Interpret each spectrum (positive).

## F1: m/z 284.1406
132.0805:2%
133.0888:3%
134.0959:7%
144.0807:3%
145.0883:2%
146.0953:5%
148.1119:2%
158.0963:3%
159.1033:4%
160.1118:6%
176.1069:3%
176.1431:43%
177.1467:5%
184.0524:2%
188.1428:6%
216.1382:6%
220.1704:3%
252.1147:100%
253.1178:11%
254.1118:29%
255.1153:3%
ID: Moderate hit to Metolachlor, CCc1cccc(C)c1N(C(=O)CCl)C(C)COC; C15H22ClNO2 as [M+H]+. The formula is firmer than the structure. Class: Benzenoids > Benzene and substituted derivatives. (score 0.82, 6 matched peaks).
Assigned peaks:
  176.1431 C12H18N+
  252.1147 C14H19ClNO+ (CH4O lost)

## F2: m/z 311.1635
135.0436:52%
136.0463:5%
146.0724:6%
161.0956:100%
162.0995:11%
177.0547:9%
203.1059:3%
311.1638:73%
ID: Putatively Avobenzone (C20H22O3, [M+H]+): COc1ccc(C(=O)CC(=O)c2ccc(C(C)(C)C)cc2)cc1. Compound class: Linear 1,3-diarylpropanoids. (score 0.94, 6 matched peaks).
Assigned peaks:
  135.0436 C8H7O2+ methylenedioxybenzyl or methoxybenzoyl
  161.0956 C11H13O+ from *C(=O)c1ccc(C(C)(C)C)cc1
  177.0547 C10H9O3+ from *C(=O)CC(=O)c1ccc(OC)cc1
  311.1638 C20H23O3+ precursor

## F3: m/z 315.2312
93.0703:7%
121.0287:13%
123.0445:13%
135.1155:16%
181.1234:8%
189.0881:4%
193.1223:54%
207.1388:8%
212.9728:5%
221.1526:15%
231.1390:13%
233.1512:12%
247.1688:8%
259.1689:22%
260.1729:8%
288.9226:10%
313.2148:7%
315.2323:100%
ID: Likely formula C21H30O2 ([M+H]+, ion C21H31O2+).
Candidates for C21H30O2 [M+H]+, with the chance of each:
  Cannabidiol, C=C(C)C1CCC(C)=CC1c1c(O)cc(CCCCC)cc1O, p=17%
  delta9-Tetrahydrocannabinol, CCCCCc1cc(O)c2c(c1)OC(C)(C)C1CCC(C)=CC21, p=15%
  Abnormal cannabidiol, C=C(C)C1CCC(C)=CC1c1c(O)cc(O)cc1CCCCC, p=8%
  Isotetrahydrocannabinol, C=C(C)C1CCC2(C)CC1c1c(O)cc(CCCCC)cc1O2, p=6%
  CC=CC1CCC(C)=CC1c1c(O)cc(CCCCC)cc1O, p=4%
  none of these, p=50%
Assigned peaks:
  93.0703 C7H9+
  121.0287 C7H5O2+
  123.0445 C7H7O2+
  135.1155 C10H15+
  193.1223 C12H17O2+
  207.1388 C13H19O2+
  221.1526 C14H21O2+ (C7H10 lost)
  231.1390 C15H19O2+ (C6H12 lost)
  247.1688 C16H23O2+ (C5H8 lost)
  259.1689 C17H23O2+ (C4H8 lost)
  315.2323 C21H31O2+ precursor

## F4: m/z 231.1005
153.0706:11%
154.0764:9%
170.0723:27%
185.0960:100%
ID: Likely formula C14H14O3 ([M+H]+, ion C14H15O3+). Class: Naphthalenes.
Assigned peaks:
  153.0706 C12H9+ (C2H6O3 lost)
  170.0723 C12H10O+•
  185.0960 C13H13O+ (CH2O2 lost)

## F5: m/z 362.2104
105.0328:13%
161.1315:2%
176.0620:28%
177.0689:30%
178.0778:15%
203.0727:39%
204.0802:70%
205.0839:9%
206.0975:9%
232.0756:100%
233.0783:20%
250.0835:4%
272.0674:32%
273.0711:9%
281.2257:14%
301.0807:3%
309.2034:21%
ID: Level 3: C24H27NO2 | [M+H]+ | Octocrylene or isomer | CCCCC(CC)COC(=O)C(C#N)=C(c1ccccc1)c1ccccc1. Belongs to Benzenoids / Benzene and substituted derivatives. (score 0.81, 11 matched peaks).
Assigned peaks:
  176.0620 C14H8+•
  177.0689 C14H9+
  178.0778 C14H10+•
  203.0727 C15H9N+•
  204.0802 C15H10N+
  206.0975 C15H12N+
  232.0756 C16H10NO+

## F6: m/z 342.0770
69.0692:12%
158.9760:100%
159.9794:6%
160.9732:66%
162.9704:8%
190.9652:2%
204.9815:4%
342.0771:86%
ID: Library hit: Propiconazole; C15H17Cl2N3O2; [M+H]+; CCCC1COC(Cn2cncn2)(c2ccc(Cl)cc2Cl)O1. No standard was run, so an isomer is possible. Class: Benzenoids > Benzene and substituted derivatives. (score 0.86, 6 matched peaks).
Assigned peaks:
  69.0692 C5H9+
  158.9760 C7H5Cl2+
  162.9704 C6H5Cl2O+
  190.9652 C7H5Cl2O2+
  204.9815 C8H7Cl2O2+
  342.0771 C15H18Cl2N3O2+ precursor

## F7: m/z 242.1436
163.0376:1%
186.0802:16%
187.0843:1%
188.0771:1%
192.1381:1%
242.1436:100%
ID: [M+H]+ of C10H19N5S: Terbutryn, CCNc1nc(NC(C)(C)C)nc(SC)n1. Class: Triazines.
Candidates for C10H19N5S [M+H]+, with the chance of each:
  Terbutryn, CCNc1nc(NC(C)(C)C)nc(SC)n1, p=97%
  none of these, p=3%
Assigned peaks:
  186.0802 C6H12N5S+ from *Nc1nc(NCC)nc(SC)n1
  242.1436 C10H20N5S+ precursor
